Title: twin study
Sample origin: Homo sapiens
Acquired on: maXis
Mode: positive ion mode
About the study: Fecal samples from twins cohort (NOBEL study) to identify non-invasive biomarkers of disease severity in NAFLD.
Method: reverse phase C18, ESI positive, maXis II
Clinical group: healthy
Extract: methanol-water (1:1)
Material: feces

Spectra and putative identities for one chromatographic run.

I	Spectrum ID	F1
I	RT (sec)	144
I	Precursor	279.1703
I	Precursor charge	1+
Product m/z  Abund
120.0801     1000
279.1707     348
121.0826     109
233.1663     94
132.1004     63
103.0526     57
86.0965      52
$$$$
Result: Composition C15H23N2O3+; not identified further. Likely class: Carboxylic acids and derivatives. Confidence 1.00.
Peaks: 86.0965 C5H12N+; 120.0801 C8H10N+; 279.1707 precursor

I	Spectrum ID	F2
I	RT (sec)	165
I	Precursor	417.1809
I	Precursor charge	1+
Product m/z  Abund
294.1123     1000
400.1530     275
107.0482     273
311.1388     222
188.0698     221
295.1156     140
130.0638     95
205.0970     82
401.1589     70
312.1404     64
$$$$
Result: Likely formula C25H24N2O4 ([M+H]+, ion C25H25N2O4+). Confidence 0.93.
Peaks: 107.0482 C7H7O+; 130.0638 C9H8N+; 188.0698 C11H10NO2+; 205.0970 C11H13N2O2+; 294.1123 C18H16NO3+; 311.1388 C18H19N2O3+; 400.1530 C25H22NO4+ loss of NH3

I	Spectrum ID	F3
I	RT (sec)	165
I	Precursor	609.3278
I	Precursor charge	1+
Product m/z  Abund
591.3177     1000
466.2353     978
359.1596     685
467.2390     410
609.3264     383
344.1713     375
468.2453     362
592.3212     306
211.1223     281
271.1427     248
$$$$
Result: Likely formula C33H44N4O7 ([M+H]+, ion C33H45N4O7+). Likely class: Tetrapyrroles and derivatives. Confidence 0.97.
Peaks: 211.1223 C14H15N2+; 271.1427 C16H19N2O2+; 344.1713 C19H24N2O4+•; 359.1596 C19H23N2O5+; 466.2353 C31H32NO3+; 591.3177 C33H43N4O6+ loss of H2O; 609.3264 precursor

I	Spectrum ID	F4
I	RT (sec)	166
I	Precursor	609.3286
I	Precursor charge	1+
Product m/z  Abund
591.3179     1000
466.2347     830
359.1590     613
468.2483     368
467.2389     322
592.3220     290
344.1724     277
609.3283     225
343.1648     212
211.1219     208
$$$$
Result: Likely formula C33H44N4O7 ([M+H]+, ion C33H45N4O7+). Confidence 0.95.
Peaks: 211.1219 C14H15N2+; 343.1648 C19H23N2O4+; 344.1724 C19H24N2O4+•; 359.1590 C19H23N2O5+; 466.2347 C31H32NO3+; 468.2483 C26H34N3O5+; 591.3179 C33H43N4O6+ loss of H2O; 609.3283 precursor

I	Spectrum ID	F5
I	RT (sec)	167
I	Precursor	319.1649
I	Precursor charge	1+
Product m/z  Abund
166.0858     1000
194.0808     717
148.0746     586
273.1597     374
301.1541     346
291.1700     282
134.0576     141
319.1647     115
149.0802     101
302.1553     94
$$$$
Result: Likely formula C17H22N2O4 ([M+H]+, ion C17H23N2O4+). Confidence 0.95.
Peaks: 148.0746 C9H10NO+; 166.0858 C9H12NO2+; 194.0808 C10H12NO3+; 273.1597 C16H21N2O2+ loss of CH2O2; 291.1700 C16H23N2O3+ loss of CO; 301.1541 C17H21N2O3+ loss of H2O; 319.1647 precursor

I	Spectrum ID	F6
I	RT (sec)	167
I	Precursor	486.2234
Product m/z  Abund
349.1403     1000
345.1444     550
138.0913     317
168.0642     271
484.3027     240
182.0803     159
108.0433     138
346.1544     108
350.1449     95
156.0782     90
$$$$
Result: No annotation.

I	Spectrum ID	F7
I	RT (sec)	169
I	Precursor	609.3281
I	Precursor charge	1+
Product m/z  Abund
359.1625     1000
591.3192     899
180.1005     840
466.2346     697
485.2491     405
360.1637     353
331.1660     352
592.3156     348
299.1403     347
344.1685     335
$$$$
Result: Likely formula C33H44N4O7 ([M+H]+, ion C33H45N4O7+). Likely class: Tetrapyrroles and derivatives. Confidence 0.92.
Peaks: 180.1005 C10H14NO2+; 299.1403 C20H17N3+•; 331.1660 C21H21N3O+•; 344.1685 C16H26NO7+; 359.1625 C24H23O3+; 466.2346 C31H32NO3+; 485.2491 C26H35N3O6+•

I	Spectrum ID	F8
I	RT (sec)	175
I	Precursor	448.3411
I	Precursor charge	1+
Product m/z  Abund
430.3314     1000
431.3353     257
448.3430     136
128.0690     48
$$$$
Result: Composition C27H46NO4+; not identified further. Likely class: Steroids and steroid derivatives. Confidence 1.00.
Peaks: 430.3314 C27H44NO3+ loss of H2O; 448.3430 precursor

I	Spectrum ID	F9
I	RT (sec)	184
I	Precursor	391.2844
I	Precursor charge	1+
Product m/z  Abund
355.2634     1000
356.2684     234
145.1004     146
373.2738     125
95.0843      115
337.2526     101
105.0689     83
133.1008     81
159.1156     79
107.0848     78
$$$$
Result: Composition C24H39O4+; not identified further. Confidence 1.00.
Peaks: 95.0843 C7H11+; 105.0689 C8H9+; 107.0848 C8H11+; 133.1008 C10H13+; 145.1004 C11H13+; 159.1156 C12H15+; 337.2526 C24H33O+ loss of 3 H2O; 355.2634 C24H35O2+ loss of 2 H2O; 373.2738 C24H37O3+ loss of H2O

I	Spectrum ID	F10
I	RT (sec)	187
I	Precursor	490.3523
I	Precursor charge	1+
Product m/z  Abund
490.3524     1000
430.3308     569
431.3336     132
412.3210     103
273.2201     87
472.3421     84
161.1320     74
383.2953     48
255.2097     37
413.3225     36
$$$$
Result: Likely formula C29H47NO5 ([M+H]+, ion C29H48NO5+). Likely class: Steroids and steroid derivatives. Confidence 0.94.
Chance of each structure for C29H47NO5 [M+H]+: CC(=O)OC1CC(CO)CNC12OC1CC3C4CCC5CC(O)CCC5(C)C4CCC3(C)C1C2C (in silico): 15%; CC(=O)OC1CCC2(C)C(CCC3C2CCC2(C)C3CC3OC4(NCC(CO)CC4O)C(C)C32)C1 (in silico): 3%; not listed: 82%
Peaks: 161.1320 C12H17+; 255.2097 C19H27+; 273.2201 C19H29O+; 412.3210 C27H42NO2+ loss of C2H6O3; 430.3308 C27H44NO3+ loss of C2H4O2; 472.3421 C29H46NO4+ loss of H2O; 490.3524 precursor

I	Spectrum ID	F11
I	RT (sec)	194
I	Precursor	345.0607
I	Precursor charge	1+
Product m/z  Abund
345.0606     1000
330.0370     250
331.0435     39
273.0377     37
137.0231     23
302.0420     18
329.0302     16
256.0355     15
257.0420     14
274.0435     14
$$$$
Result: Likely formula C17H12O8 ([M+H]+, ion C17H13O8+). Likely class: Flavonoids. Confidence 0.97.
Chance of each structure for C17H12O8 [M+H]+: 5,3',4'-Trihydroxy-3-methoxy-6,7-methylenedioxyflavone, COc1c(-c2ccc(O)c(O)c2)oc2cc3c(c(O)c2c1=O)OCO3: 48%; Wharangin, COc1c(-c2ccc(O)c(O)c2)oc2c3c(cc(O)c2c1=O)OCO3: 6%; not listed: 46%
Peaks: 137.0231 C7H5O3+; 273.0377 C14H9O6+ loss of C3H4O2; 330.0370 C16H10O8+•; 331.0435 C16H11O8+ loss of CH2; 345.0606 precursor

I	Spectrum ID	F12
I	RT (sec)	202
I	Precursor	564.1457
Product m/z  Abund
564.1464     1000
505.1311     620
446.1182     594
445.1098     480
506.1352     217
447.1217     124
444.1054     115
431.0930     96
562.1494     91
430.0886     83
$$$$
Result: Unassigned.

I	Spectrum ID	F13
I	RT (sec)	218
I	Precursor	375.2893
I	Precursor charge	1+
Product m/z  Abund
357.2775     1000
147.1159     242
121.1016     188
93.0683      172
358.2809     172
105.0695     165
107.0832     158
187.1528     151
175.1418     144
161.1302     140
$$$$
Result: Composition C24H39O3+; not identified further. Confidence 1.00.
Peaks: 105.0695 C8H9+; 121.1016 C9H13+; 147.1159 C11H15+; 357.2775 C24H37O2+ loss of H2O

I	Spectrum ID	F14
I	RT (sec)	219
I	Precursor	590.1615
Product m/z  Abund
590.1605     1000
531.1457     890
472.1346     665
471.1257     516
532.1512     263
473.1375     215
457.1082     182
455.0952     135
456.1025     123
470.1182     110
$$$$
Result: No annotation.

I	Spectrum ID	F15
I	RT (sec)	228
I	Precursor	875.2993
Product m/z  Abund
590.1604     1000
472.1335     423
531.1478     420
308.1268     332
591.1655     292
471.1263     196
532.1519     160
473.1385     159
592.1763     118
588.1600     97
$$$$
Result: No confident match or formula.

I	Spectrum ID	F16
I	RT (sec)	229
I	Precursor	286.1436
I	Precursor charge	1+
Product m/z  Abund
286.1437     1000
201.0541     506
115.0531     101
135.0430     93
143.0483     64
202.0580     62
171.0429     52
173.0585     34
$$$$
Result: [M+H]+ of Piperine (C17H19NO3); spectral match. O=C(C=CC=Cc1ccc2c(c1)OCO2)N1CCCCC1. (Alkaloids and derivatives).
Peaks: 115.0531 C9H7+; 135.0430 C8H7O2+; 143.0483 C10H7O+; 171.0429 C11H7O2+; 173.0585 C11H9O2+ (piece *C=CC=Cc1ccc2c(c1)OCO2); 201.0541 C12H9O3+ (piece *C(=O)C=CC=Cc1ccc2c(c1)OCO2); 286.1437 precursor

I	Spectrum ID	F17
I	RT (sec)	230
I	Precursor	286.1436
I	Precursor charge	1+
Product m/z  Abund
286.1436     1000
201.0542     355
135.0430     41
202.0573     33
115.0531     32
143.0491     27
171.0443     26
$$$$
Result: Level 2: Piperine | C17H19NO3 | [M+H]+ | O=C(C=CC=Cc1ccc2c(c1)OCO2)N1CCCCC1.
Peaks: 115.0531 C9H7+; 135.0430 C8H7O2+; 143.0491 C10H7O+; 171.0443 C11H7O2+; 201.0542 C12H9O3+ (piece *C(=O)C=CC=Cc1ccc2c(c1)OCO2); 286.1436 precursor

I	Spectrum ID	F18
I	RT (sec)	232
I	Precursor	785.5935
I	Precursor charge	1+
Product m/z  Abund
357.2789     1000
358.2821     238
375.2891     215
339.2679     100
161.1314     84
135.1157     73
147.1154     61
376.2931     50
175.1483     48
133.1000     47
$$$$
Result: Composition C48H81O8+; not identified further. Likely class: Steroids and steroid derivatives. Confidence 1.00.
Chance of each structure for C24H40O4 [2M+H]+: ChenoDeoxyCholic acid, CC(CCC(=O)O)C1CCC2C3C(O)CC4CC(O)CCC4(C)C3CCC12C: 30%; Hyodeoxycholic acid, CC(CCC(=O)O)C1CCC2C3CC(O)C4CC(O)CCC4(C)C3CCC12C: 6%; not listed: 64%
Peaks: 133.1000 C10H13+; 135.1157 C10H15+; 147.1154 C11H15+; 161.1314 C12H17+; 175.1483 C13H19+; 339.2679 C24H35O+; 357.2789 C24H37O2+; 375.2891 C24H39O3+

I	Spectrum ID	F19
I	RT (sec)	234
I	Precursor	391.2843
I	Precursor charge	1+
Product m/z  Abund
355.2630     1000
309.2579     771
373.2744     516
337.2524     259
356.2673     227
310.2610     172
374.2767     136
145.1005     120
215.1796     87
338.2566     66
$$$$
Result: Level 2: 12-Ketolithocholic acid | C24H38O4 | [M+H]+ | CC(CCC(=O)O)C1CCC2C3CCC4CC(O)CCC4(C)C3CC(=O)C12C. Belongs to Lipids and lipid-like molecules / Steroids and steroid derivatives.
Peaks: 145.1005 C11H13+; 215.1796 C16H23+; 309.2579 C23H33+ loss of CH6O4; 337.2524 C24H33O+ loss of 3 H2O; 355.2630 C24H35O2+ loss of 2 H2O

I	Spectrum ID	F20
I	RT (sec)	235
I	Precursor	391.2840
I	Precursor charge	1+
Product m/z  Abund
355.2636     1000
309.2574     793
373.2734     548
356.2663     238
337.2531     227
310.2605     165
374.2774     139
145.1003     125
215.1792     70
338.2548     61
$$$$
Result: C24H38O4, seen as [M+H]+. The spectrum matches 12-Ketolithocholic acid, CC(CCC(=O)O)C1CCC2C3CCC4CC(O)CCC4(C)C3CC(=O)C12C (MSI level 2).
Peaks: 145.1003 C11H13+; 215.1792 C16H23+; 309.2574 C23H33+ loss of CH6O4; 373.2734 C24H37O3+ loss of H2O

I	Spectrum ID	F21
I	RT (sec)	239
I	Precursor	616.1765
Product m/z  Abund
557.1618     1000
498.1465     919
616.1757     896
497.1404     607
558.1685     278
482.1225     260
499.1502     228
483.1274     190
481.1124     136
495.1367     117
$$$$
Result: Not annotated.

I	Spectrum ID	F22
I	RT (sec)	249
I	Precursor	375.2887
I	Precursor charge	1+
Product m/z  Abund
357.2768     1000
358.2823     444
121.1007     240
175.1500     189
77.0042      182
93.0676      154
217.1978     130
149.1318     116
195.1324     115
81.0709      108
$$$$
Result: Composition C24H39O3+; not identified further. Likely class: Steroids and steroid derivatives. Confidence 1.00.
Peaks: 121.1007 C9H13+; 149.1318 C11H17+; 357.2768 C24H37O2+ loss of H2O

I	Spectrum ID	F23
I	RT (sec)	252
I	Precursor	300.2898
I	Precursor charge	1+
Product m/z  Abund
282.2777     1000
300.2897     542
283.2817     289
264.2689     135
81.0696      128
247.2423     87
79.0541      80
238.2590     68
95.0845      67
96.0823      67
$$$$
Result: Composition C18H38NO2+; not identified further. Confidence 1.00.
Peaks: 79.0541 C6H7+; 81.0696 C6H9+; 95.0845 C7H11+; 282.2777 C18H36NO+ loss of H2O; 300.2897 precursor

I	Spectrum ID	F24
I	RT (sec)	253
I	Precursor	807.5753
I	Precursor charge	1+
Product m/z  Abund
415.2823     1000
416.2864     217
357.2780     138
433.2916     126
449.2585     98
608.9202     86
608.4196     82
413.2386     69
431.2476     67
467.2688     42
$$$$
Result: Composition C48H80NaO8+; not identified further. Likely class: Steroids and steroid derivatives. Confidence 1.00.
Peaks: 357.2780 C24H37O2+; 415.2823 C26H39O4+

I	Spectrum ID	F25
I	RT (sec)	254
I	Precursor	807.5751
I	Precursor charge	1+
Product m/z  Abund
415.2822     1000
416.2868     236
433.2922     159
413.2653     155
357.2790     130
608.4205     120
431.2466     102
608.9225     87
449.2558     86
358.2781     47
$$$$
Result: Composition C48H80NaO8+; not identified further. Likely class: Steroids and steroid derivatives. Confidence 1.00.
Peaks: 357.2790 C24H37O2+

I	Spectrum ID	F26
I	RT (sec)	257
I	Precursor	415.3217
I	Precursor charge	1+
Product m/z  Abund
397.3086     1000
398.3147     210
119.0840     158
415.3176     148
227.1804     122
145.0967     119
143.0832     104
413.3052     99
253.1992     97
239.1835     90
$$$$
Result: Composition C27H43O3+; not identified further. Likely class: Steroids and steroid derivatives. Confidence 0.96.
Peaks: 397.3086 C27H41O2+ loss of H2O; 415.3176 precursor

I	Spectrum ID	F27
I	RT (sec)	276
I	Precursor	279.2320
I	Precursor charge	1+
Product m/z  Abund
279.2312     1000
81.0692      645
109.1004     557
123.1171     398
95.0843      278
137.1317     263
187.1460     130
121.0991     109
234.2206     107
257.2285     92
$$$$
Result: Composition C18H31O2+; not identified further. Confidence 1.00.
Peaks: 81.0692 C6H9+; 95.0843 C7H11+; 109.1004 C8H13+; 123.1171 C9H15+; 137.1317 C10H17+; 279.2312 precursor

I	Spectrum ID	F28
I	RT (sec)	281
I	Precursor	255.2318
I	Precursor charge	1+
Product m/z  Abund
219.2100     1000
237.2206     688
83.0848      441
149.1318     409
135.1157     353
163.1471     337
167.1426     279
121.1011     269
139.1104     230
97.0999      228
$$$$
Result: Composition C16H31O2+; not identified further. Confidence 1.00.
Peaks: 83.0848 C6H11+; 97.0999 C7H13+; 121.1011 C9H13+; 135.1157 C10H15+; 139.1104 C9H15O+; 167.1426 C11H19O+ loss of C5H12O; 219.2100 C16H27+ loss of 2 H2O; 237.2206 C16H29O+ loss of H2O

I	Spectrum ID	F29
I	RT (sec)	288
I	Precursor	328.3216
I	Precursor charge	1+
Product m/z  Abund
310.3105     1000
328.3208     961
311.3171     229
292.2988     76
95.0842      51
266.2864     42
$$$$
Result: Composition C20H42NO2+; not identified further. Confidence 0.98.
Peaks: 95.0842 C7H11+; 292.2988 C20H38N+ loss of 2 H2O; 310.3105 C20H40NO+ loss of H2O; 328.3208 precursor

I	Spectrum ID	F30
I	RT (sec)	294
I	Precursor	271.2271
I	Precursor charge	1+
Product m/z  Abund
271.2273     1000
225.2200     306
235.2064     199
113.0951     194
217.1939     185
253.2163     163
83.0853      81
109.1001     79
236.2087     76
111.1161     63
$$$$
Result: Likely formula C16H30O3 ([M+H]+, ion C16H31O3+). Confidence 0.93.
Chance of each structure for C16H30O3 [M+H]+: 10-keto palmitic acid, CCCCCCC(=O)CCCCCCCCC(=O)O: 27%; not listed: 73%
Peaks: 83.0853 C6H11+; 109.1001 C8H13+; 111.1161 C8H15+; 113.0951 C7H13O+; 217.1939 C16H25+ loss of 3 H2O; 225.2200 C15H29O+ loss of CH2O2; 253.2163 C16H29O2+ loss of H2O; 271.2273 precursor
